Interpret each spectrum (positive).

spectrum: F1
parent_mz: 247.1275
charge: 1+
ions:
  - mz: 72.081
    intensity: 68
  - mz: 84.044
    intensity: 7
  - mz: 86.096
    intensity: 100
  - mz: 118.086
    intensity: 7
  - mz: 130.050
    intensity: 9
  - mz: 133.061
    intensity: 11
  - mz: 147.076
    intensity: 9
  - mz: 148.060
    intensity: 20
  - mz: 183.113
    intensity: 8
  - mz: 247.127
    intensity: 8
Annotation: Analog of Leu-Glu (CC(C)CC(N)C(=O)NC(CCC(=O)O)C(=O)O); mass difference -14.0157, -CH2. That gives C10H18N2O5 ([M+H]+). The link is tentative. Retention time: 21 s.
Peak assignments: 72.081 C4H10N+ loss of C6H9NO5; 84.044 C4H6NO+ loss of C6H13NO4; 86.096 C5H12N+ loss of C5H7NO5; 118.086 C5H12NO2+ loss of C5H7NO3; 130.050 C5H8NO3+ loss of C5H11NO2; 133.061 C4H9N2O3+ loss of C6H10O2; 147.076 C5H11N2O3+ loss of C5H8O2; 148.060 C5H10NO4+ loss of C5H9NO; 247.127 precursor

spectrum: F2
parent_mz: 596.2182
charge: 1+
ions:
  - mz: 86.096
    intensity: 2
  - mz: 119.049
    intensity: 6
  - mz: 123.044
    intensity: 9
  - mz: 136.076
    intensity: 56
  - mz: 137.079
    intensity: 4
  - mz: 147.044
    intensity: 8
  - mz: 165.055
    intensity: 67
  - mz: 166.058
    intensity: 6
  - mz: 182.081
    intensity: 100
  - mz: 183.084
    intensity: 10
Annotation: Unknown. Retention time: 22 s.

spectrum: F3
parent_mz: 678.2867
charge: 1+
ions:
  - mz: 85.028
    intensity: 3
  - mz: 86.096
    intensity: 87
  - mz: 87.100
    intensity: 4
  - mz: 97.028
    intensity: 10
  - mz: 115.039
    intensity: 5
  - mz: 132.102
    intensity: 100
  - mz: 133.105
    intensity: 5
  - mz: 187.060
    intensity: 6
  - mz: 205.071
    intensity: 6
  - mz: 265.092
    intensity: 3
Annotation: Unassigned. Retention time: 23 s.

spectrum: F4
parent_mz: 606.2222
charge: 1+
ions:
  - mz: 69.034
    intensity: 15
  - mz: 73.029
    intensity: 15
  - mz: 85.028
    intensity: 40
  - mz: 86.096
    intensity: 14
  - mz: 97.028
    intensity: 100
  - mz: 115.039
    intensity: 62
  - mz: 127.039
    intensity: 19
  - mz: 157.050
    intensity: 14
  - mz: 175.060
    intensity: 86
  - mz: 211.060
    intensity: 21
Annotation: Ion C22H40NO18+, likely [M+NH4]+ of C22H36O18; structure open. Class: Organooxygen compounds. (p = 0.97). Retention time: 28 s.
Peak assignments: 69.034 C4H5O+; 73.029 C3H5O2+; 85.028 C4H5O2+; 97.028 C5H5O2+; 115.039 C5H7O3+; 127.039 C6H7O3+; 157.050 C7H9O4+; 175.060 C7H11O5+; 211.060 C10H11O5+

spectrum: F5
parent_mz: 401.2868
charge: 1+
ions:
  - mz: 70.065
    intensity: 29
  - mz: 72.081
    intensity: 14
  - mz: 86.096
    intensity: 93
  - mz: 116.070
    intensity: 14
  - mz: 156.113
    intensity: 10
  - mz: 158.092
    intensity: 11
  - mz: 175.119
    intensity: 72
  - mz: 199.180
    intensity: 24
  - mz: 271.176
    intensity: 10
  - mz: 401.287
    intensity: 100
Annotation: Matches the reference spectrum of leucylisoleucylarginine. Formula C18H36N6O4, ion [M+H]+, structure CCC(C)C(NC(=O)C(N)CC(C)C)C(=O)NC(CCCN=C(N)N)C(=O)O. Ambiguous: leucylleucylarginine (CC(C)CC(N)C(=O)NC(CC(C)C)C(=O)NC(CCCN=C(N)N)C(=O)O) fits too. (Polypeptides). Retention time: 29 s.
Peak assignments: 70.065 C4H8N+; 72.081 C4H10N+; 86.096 C5H12N+; 116.070 C5H10NO2+; 156.113 C7H14N3O+; 158.092 C6H12N3O2+; 175.119 C6H15N4O2+; 199.180 C11H23N2O+; 271.176 C12H23N4O3+ loss of C6H14N2O; 401.287 precursor

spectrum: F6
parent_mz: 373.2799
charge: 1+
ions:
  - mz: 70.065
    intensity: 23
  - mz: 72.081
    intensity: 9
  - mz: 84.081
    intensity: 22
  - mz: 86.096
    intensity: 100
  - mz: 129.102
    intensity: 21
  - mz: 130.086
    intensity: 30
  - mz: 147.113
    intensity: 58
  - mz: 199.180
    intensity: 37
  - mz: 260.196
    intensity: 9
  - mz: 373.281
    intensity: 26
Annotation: [M+H]+ of isoleucylisoleucyllysine (C18H36N4O4); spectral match. CCC(C)C(N)C(=O)NC(C(=O)NC(CCCCN)C(=O)O)C(C)CC Isomers are not excluded. Retention time: 30 s.
Peak assignments: 70.065 C4H8N+; 72.081 C4H10N+; 84.081 C5H10N+; 86.096 C5H12N+; 129.102 C6H13N2O+; 130.086 C6H12NO2+; 147.113 C6H15N2O2+; 199.180 C11H23N2O+ loss of C7H14N2O3; 260.196 C12H26N3O3+ loss of C6H11NO; 373.281 precursor

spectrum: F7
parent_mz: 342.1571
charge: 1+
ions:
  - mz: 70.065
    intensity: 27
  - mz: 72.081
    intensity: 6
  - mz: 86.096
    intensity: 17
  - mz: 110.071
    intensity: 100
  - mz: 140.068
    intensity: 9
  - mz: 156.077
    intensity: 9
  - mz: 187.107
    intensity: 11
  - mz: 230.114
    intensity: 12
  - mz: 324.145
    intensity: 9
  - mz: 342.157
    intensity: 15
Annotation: Ion formula C17H20N5O3+; adduct and structure open. Class: Carboxylic acids and derivatives. (p = 1.00). Retention time: 38 s.
Peak assignments: 70.065 C4H8N+; 72.081 C4H10N+; 86.096 C5H12N+; 110.071 C5H8N3+; 156.077 C6H10N3O2+ loss of C11H10N2O; 187.107 C8H15N2O3+ loss of C9H5N3; 324.145 C17H18N5O2+ loss of H2O; 342.157 precursor

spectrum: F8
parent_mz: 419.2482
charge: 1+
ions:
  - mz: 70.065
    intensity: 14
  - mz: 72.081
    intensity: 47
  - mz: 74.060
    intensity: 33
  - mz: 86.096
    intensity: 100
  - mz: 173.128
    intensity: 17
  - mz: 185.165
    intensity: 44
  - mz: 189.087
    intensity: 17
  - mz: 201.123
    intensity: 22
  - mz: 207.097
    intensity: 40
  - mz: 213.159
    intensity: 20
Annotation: Ion C18H35N4O7+, likely [M+H]+ of C18H34N4O7; structure open. (p = 0.97). Retention time: 40 s.
Peak assignments: 70.065 C4H8N+; 72.081 C4H10N+; 74.060 C3H8NO+; 86.096 C5H12N+; 173.128 C8H17N2O2+; 185.165 C10H21N2O+; 189.087 C7H13N2O4+; 201.123 C9H17N2O3+; 207.097 C7H15N2O5+; 213.159 C11H21N2O2+

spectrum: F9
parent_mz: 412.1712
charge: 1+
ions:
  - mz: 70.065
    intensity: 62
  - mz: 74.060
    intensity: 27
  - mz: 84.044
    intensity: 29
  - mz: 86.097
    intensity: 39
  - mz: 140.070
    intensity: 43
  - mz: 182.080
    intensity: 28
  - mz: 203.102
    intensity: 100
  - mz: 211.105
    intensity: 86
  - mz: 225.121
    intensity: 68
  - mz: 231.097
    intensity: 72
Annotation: Ion C18H26N3O8+, likely [M+H]+ of C18H25N3O8; structure open. (p = 0.99). Retention time: 41 s.
Chance of each structure for C18H25N3O8 [M+H]+: Thr-Glu-Tyr, CC(O)C(N)C(=O)NC(CCC(=O)O)C(=O)NC(Cc1ccc(O)cc1)C(=O)O: 44%; none of these: 56%
Peak assignments: 70.065 C4H8N+; 74.060 C3H8NO+; 84.044 C4H6NO+; 86.097 C5H12N+; 140.070 C7H10NO2+; 182.080 C9H12NO3+; 203.102 C8H15N2O4+; 231.097 C9H15N2O5+ loss of C9H11NO3

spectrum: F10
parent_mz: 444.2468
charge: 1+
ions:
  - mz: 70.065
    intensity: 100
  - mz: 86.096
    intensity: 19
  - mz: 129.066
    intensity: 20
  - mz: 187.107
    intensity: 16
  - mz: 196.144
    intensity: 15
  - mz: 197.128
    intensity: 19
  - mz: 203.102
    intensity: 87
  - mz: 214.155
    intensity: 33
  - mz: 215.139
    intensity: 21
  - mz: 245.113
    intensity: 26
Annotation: Ion C19H34N5O7+, likely [M+H]+ of C19H33N5O7; structure open. Class: Polypeptides. (p = 0.96). Retention time: 51 s.
Peak assignments: 70.065 C4H8N+; 86.096 C5H12N+; 129.066 C5H9N2O2+; 187.107 C8H15N2O3+; 196.144 C10H18N3O+; 197.128 C10H17N2O2+; 203.102 C8H15N2O4+; 214.155 C10H20N3O2+; 215.139 C10H19N2O3+; 245.113 C10H17N2O5+ loss of C9H17N3O2

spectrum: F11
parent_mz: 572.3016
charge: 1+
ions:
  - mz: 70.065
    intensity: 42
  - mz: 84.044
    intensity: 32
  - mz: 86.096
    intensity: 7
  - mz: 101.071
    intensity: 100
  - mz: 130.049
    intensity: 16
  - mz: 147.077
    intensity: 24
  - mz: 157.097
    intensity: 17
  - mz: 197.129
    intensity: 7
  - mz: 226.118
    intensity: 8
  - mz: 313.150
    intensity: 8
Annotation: Ion C24H42N7O9+, likely [M+H]+ of C24H41N7O9; structure open. Class: Polypeptides. (p = 0.94). Retention time: 63 s.
Peak assignments: 70.065 C4H8N+; 84.044 C4H6NO+; 86.096 C5H12N+; 101.071 C4H9N2O+; 130.049 C5H8NO3+; 147.077 C5H11N2O3+; 157.097 C7H13N2O2+; 197.129 C10H17N2O2+; 226.118 C10H16N3O3+

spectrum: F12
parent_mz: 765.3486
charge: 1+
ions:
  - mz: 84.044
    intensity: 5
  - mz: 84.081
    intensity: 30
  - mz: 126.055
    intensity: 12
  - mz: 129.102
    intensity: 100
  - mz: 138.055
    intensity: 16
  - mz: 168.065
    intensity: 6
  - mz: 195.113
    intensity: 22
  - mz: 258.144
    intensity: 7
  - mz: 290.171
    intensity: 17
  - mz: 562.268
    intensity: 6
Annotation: Ion C31H53N6O16+, likely [M+H]+ of C31H52N6O16; structure open. Class: Carboxylic acids and derivatives. (p = 0.95). Retention time: 64 s.
Chance of each structure for C31H52N6O16 [M+H]+: CC(=O)NC1C(O)OC(CO)C(O)C1OC(C)C(=O)NC(C)C(=O)NC(CCC(=O)NC(CCCCN)C(=O)NC(C)C(=O)OC(C)C(=O)O)C(=O)O (in silico): 17%; none of these: 83%
Peak assignments: 84.044 C4H6NO+; 84.081 C5H10N+; 126.055 C6H8NO2+; 129.102 C6H13N2O+; 138.055 C7H8NO2+; 168.065 C8H10NO3+; 195.113 C10H15N2O2+; 258.144 C11H20N3O4+; 290.171 C12H24N3O5+

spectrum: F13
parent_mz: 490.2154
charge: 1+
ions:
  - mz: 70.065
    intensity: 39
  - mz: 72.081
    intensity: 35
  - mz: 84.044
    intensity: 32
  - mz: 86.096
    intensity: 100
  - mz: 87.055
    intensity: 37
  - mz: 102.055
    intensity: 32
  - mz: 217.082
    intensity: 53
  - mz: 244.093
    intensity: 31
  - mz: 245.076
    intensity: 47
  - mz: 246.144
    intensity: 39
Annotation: Ion C19H32N5O10+, likely [M+H]+ of C19H31N5O10; structure open. Class: Polypeptides. (p = 0.95). Retention time: 66 s.
Peak assignments: 70.065 C4H8N+; 72.081 C4H10N+; 84.044 C4H6NO+; 86.096 C5H12N+; 87.055 C3H7N2O+; 102.055 C4H8NO2+; 217.082 C8H13N2O5+; 244.093 C9H14N3O5+; 245.076 C9H13N2O6+; 246.144 C10H20N3O4+

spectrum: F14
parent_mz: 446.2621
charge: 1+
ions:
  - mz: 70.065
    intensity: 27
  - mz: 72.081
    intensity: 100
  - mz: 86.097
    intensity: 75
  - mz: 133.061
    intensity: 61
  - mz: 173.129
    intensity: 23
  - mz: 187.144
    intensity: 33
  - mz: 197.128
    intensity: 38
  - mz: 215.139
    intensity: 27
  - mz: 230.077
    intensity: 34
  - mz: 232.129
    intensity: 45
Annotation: Ion C19H36N5O7+, likely [M+H]+ of C19H35N5O7; structure open. (p = 0.96). Retention time: 69 s.
Chance of each structure for C19H35N5O7 [M+H]+: CC(C)CC(N)C(=O)NC(C(=O)NC(C(=O)NC(CC(N)=O)C(=O)O)C(C)C)C(C)O (in silico): 8%; CCC(C)C(N)C(=O)NC(C(=O)NC(C(=O)NC(CC(N)=O)C(=O)O)C(C)C)C(C)O (in silico): 3%; none of these: 89%
Peak assignments: 70.065 C4H8N+; 72.081 C4H10N+; 86.097 C5H12N+; 133.061 C4H9N2O3+; 173.129 C8H17N2O2+; 187.144 C9H19N2O2+; 197.128 C10H17N2O2+; 215.139 C10H19N2O3+; 230.077 C8H12N3O5+; 232.129 C9H18N3O4+

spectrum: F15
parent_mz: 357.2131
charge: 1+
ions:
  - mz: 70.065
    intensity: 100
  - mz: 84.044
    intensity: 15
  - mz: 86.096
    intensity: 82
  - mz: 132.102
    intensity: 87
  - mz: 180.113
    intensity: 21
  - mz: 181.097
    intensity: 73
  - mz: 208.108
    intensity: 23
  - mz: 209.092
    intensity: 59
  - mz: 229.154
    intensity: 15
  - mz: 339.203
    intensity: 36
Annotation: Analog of PyroGlu-Pro-Lys (NCCCCC(NC(=O)C1CCCN1C(=O)C1CCC(=O)N1)C(=O)O); mass difference +2.0157, +H2. That gives C16H28N4O5 ([M+H]+). Treat the relationship as a lead only. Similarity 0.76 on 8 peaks. Retention time: 71 s.
Peak assignments: 70.065 C4H8N+; 84.044 C4H6NO+; 86.096 C5H12N+; 132.102 C6H14NO2+; 181.097 C9H13N2O2+ loss of C7H16N2O3; 209.092 C10H13N2O3+ loss of C6H16N2O2; 339.203 C16H27N4O4+ loss of H2O

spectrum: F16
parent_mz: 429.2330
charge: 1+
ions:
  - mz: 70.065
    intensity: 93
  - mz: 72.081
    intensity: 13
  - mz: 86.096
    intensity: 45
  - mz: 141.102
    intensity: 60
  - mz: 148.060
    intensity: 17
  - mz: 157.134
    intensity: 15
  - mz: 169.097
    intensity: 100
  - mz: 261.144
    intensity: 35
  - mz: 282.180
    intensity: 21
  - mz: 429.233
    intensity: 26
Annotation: Ion C19H33N4O7+, likely [M+H]+ of C19H32N4O7; structure open. Class: Polypeptides. (p = 0.98). Retention time: 76 s.
Chance of each structure for C19H32N4O7 [M+H]+: CC(C)CC(NC(=O)C(C)NC(=O)C1CCCN1)C(=O)NC(CCC(=O)O)C(=O)O (in silico): 13%; CCC(C)C(NC(=O)C(C)NC(=O)C1CCCN1)C(=O)NC(CCC(=O)O)C(=O)O (in silico): 5%; none of these: 82%
Peak assignments: 70.065 C4H8N+; 72.081 C4H10N+; 86.096 C5H12N+; 141.102 C7H13N2O+; 148.060 C5H10NO4+; 157.134 C8H17N2O+; 169.097 C8H13N2O2+; 261.144 C11H21N2O5+ loss of C8H12N2O2; 282.180 C14H24N3O3+ loss of C5H9NO4; 429.233 precursor

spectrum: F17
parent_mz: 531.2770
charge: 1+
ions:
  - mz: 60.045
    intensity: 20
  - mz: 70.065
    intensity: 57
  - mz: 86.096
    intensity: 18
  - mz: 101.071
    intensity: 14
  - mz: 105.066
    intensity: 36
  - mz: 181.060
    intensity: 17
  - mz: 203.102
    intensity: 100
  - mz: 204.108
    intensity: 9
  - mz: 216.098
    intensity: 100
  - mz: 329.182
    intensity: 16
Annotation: Ion C22H39N6O9+, likely [M+H]+ of C22H38N6O9; structure open. (p = 0.95). Retention time: 84 s.
Peak assignments: 60.045 C2H6NO+; 70.065 C4H8N+; 86.096 C5H12N+; 101.071 C4H9N2O+; 105.066 C3H9N2O2+; 181.060 C8H9N2O3+; 203.102 C8H15N2O4+; 216.098 C8H14N3O4+

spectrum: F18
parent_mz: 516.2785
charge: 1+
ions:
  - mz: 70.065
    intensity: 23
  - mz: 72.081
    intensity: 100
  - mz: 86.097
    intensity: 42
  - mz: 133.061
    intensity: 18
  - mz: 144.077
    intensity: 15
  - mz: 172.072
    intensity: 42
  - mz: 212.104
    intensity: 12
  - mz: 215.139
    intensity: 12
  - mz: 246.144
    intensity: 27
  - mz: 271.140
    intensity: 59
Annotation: Ion formula C21H38N7O8+; adduct and structure open. (p = 0.98). Retention time: 85 s.
Peak assignments: 70.065 C4H8N+; 72.081 C4H10N+; 86.097 C5H12N+; 133.061 C4H9N2O3+; 144.077 C5H10N3O2+; 172.072 C6H10N3O3+; 212.104 C9H14N3O3+; 215.139 C10H19N2O3+; 246.144 C10H20N3O4+

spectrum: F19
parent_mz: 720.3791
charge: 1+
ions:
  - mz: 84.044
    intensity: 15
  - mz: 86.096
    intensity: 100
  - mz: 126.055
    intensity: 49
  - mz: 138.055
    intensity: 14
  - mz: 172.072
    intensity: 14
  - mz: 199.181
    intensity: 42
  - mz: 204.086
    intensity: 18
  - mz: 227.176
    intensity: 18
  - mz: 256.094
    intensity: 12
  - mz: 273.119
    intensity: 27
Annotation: Ion C30H54N7O13+, likely [M+H]+ of C30H53N7O13; structure open. (p = 0.93). Retention time: 96 s.
Peak assignments: 84.044 C4H6NO+; 86.096 C5H12N+; 126.055 C6H8NO2+; 138.055 C7H8NO2+; 172.072 C6H10N3O3+; 199.181 C11H23N2O+; 204.086 C8H14NO5+; 227.176 C12H23N2O2+

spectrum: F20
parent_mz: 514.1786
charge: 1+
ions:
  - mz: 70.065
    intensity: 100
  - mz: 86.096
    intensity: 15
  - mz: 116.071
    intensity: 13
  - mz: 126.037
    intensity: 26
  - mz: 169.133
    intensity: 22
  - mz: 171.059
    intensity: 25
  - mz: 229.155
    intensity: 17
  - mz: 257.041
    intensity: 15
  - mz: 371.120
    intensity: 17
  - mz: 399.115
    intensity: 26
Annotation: Ion C21H32N5O6S2+, likely [M+H]+ of C21H31N5O6S2; structure open. (p = 0.93). Retention time: 100 s.
Chance of each structure for C21H31N5O6S2 [M+H]+: NC1CSSCC(C(=O)N2CCCC2C(=O)O)NC(=O)C2CCCN2C(=O)C2CCCN2C1=O (in silico): 15%; none of these: 85%
Peak assignments: 70.065 C4H8N+; 86.096 C5H12N+; 116.071 C5H10NO2+; 126.037 C6H8NS+; 169.133 C9H17N2O+; 171.059 C7H11N2OS+; 229.155 C11H21N2O3+; 371.120 C15H23N4O3S2+ loss of C6H9NO3; 399.115 C16H23N4O4S2+ loss of C5H9NO2

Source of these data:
Source: Mus musculus
Instrument: Q Exactive
Sample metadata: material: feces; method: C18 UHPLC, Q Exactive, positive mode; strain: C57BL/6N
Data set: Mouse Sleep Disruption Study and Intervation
